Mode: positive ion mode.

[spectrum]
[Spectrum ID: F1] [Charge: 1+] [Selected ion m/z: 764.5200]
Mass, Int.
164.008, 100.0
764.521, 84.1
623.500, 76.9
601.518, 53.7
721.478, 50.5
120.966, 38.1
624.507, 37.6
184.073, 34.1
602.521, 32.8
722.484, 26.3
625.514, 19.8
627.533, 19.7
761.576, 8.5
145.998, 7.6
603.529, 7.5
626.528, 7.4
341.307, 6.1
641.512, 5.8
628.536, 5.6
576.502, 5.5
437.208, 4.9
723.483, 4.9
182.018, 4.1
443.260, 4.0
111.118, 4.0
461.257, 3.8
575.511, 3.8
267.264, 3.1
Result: Ion formula C41H76NNaO8P+; adduct and structure open. It comes off at 9.9 min.
Peak assignments: 764.521: C41H76NNaO8P+ precursor; 722.484: C39H72NaO8P+•; 721.478: C39H71NaO8P+; 627.533: C39H72NaO4+; 626.528: C37H73NO4P+; 624.507: C35H72NNaO4P+; 603.529: C37H72NaO4+; 601.518: C39H69O4+; 182.018: C2H10NNaO5P+; 164.008: C2H8NNaO4P+; 145.998: C2H6NNaO3P+

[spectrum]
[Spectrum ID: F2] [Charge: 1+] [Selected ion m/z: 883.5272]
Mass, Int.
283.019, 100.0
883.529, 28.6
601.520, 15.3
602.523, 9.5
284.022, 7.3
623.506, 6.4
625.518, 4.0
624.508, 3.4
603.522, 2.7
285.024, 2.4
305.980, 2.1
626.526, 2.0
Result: Ion C45H81NaO13P+, likely [M+Na]+ of C45H81O13P; structure open. It comes off at 10.6 min.
Peak assignments: 883.529: C45H81NaO13P+ precursor; 601.520: C39H69O4+; 283.019: C6H13NaO9P+

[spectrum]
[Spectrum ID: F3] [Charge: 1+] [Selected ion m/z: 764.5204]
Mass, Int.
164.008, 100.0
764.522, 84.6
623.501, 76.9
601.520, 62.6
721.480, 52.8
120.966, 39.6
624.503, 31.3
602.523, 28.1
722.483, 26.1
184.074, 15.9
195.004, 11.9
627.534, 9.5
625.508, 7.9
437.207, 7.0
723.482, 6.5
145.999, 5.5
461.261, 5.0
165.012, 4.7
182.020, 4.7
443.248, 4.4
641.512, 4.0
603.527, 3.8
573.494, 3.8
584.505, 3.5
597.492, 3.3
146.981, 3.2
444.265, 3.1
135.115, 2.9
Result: Ion formula C41H76NNaO8P+; adduct and structure open. It comes off at 10.4 min.
Peak assignments: 764.522: C41H76NNaO8P+ precursor; 601.520: C39H69O4+; 437.207: C21H35NaO6P+; 164.008: C2H8NNaO4P+

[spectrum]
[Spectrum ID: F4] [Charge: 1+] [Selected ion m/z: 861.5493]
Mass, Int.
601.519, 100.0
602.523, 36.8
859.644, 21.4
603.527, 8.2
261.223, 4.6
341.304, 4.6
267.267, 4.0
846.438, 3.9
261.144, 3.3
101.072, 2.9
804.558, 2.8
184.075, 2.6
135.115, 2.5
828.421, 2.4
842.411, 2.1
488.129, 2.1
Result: Ion C45H82O13P+, likely [M+H]+ of C45H81O13P; structure open. Likely class: Glycerophospholipids. It comes off at 10.5 min.
Peak assignments: 601.519: C39H69O4+; 341.304: C21H41O3+

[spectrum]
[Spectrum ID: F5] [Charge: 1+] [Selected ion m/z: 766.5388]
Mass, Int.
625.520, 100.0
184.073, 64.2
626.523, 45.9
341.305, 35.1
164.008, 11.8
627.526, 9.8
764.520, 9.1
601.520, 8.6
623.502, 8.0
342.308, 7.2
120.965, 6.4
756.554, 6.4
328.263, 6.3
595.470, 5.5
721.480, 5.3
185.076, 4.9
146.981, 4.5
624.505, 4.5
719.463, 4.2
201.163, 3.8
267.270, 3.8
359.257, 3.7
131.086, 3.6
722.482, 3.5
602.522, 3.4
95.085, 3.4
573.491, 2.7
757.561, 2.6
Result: Ion formula C43H77NO8P+; adduct and structure open. Likely class: Glycerophospholipids. It comes off at 9.5 min.
Peak assignments: 721.480: C41H70O8P+; 625.520: C41H69O4+; 341.305: C21H41O3+; 328.263: C22H34NO+

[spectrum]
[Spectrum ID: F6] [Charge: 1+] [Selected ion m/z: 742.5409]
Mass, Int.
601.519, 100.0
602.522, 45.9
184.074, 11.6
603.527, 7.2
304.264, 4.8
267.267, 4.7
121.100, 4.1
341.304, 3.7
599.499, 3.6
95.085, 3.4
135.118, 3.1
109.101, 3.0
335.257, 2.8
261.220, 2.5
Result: Ion formula C41H77NO8P+; adduct and structure open. It comes off at 11.0 min.
Peak assignments: 601.519: C39H69O4+; 304.264: C20H34NO+; 267.267: C18H35O+; 121.100: C9H13+

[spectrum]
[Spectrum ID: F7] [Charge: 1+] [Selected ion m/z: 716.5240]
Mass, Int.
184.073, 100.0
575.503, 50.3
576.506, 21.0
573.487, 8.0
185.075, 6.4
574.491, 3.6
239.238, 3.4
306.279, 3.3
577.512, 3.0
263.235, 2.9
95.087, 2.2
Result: Ion formula C39H75NO8P+; adduct and structure open. It comes off at 9.9 min.
Peak assignments: 575.503: C37H67O4+; 573.487: C37H65O4+

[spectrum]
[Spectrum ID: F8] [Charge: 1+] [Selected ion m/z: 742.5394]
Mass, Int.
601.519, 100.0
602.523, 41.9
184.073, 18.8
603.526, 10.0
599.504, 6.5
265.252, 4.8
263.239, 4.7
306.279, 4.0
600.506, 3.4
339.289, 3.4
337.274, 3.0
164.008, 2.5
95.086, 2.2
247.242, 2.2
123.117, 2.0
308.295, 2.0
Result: Ion formula C41H77NO8P+; adduct and structure open. It comes off at 9.5 min.
Peak assignments: 601.519: C39H69O4+; 599.504: C39H67O4+; 265.252: C18H33O+

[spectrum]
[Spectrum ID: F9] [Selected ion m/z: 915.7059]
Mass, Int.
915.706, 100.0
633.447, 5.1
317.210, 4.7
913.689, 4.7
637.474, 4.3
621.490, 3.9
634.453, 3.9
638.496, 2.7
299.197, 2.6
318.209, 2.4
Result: Unknown. It comes off at 12.3 min.

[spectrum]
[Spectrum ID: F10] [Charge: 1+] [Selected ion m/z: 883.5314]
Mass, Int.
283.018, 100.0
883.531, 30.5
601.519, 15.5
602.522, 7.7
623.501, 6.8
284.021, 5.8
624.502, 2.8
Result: Ion C45H81NaO13P+, likely [M+Na]+ of C45H81O13P; structure open. Likely class: Glycerophospholipids. It comes off at 13.1 min.
Peak assignments: 883.531: C45H81NaO13P+ precursor; 601.519: C39H69O4+; 283.018: C6H13NaO9P+

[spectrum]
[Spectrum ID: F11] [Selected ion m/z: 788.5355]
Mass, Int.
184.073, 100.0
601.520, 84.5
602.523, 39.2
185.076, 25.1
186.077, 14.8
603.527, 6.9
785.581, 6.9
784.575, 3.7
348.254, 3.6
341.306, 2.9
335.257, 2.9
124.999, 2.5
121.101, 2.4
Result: Not annotated. It comes off at 9.8 min.

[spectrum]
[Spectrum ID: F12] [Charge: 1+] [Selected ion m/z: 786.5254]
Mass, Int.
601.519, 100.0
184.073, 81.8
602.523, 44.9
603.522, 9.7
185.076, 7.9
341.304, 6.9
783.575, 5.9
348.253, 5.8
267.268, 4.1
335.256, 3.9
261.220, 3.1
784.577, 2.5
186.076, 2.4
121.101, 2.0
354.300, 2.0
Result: [M+H]+ of PS 36:3, C42H76NO10P (rule-based lipid annotation). It comes off at 13.1 min.
Peak assignments: 601.519: C39H69O4+; 348.253: C21H34NO3+; 341.304: C21H41O3+; 267.268: C18H35O+

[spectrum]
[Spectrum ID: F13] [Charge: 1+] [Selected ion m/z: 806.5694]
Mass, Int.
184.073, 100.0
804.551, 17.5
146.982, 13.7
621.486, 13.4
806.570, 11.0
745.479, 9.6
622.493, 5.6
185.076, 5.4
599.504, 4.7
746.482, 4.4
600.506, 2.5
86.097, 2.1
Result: Ion C46H81NO8P+, likely [M+H]+ of C46H80NO8P; structure open. It comes off at 9.4 min.
Peak assignments: 806.570: C46H81NO8P+ precursor; 622.493: C37H69NO4P+; 599.504: C39H67O4+

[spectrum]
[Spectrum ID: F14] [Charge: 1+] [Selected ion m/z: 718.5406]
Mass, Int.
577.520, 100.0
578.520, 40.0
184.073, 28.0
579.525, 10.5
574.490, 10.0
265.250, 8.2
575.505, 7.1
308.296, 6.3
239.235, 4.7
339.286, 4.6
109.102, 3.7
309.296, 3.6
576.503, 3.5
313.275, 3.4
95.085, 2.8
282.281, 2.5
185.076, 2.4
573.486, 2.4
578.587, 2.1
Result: Ion formula C39H77NO8P+; adduct and structure open. It comes off at 13.2 min.

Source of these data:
Source given for the study: food metagenome
Instrument: maXis
This injection: material: low-fat blueberry yogurt; food source: complex; extract: ethanol-water (19:1); method: C18 reverse phase, positive ESI, maXis Impact HD
Title: GFOP - Food - Italy - Italy plate2
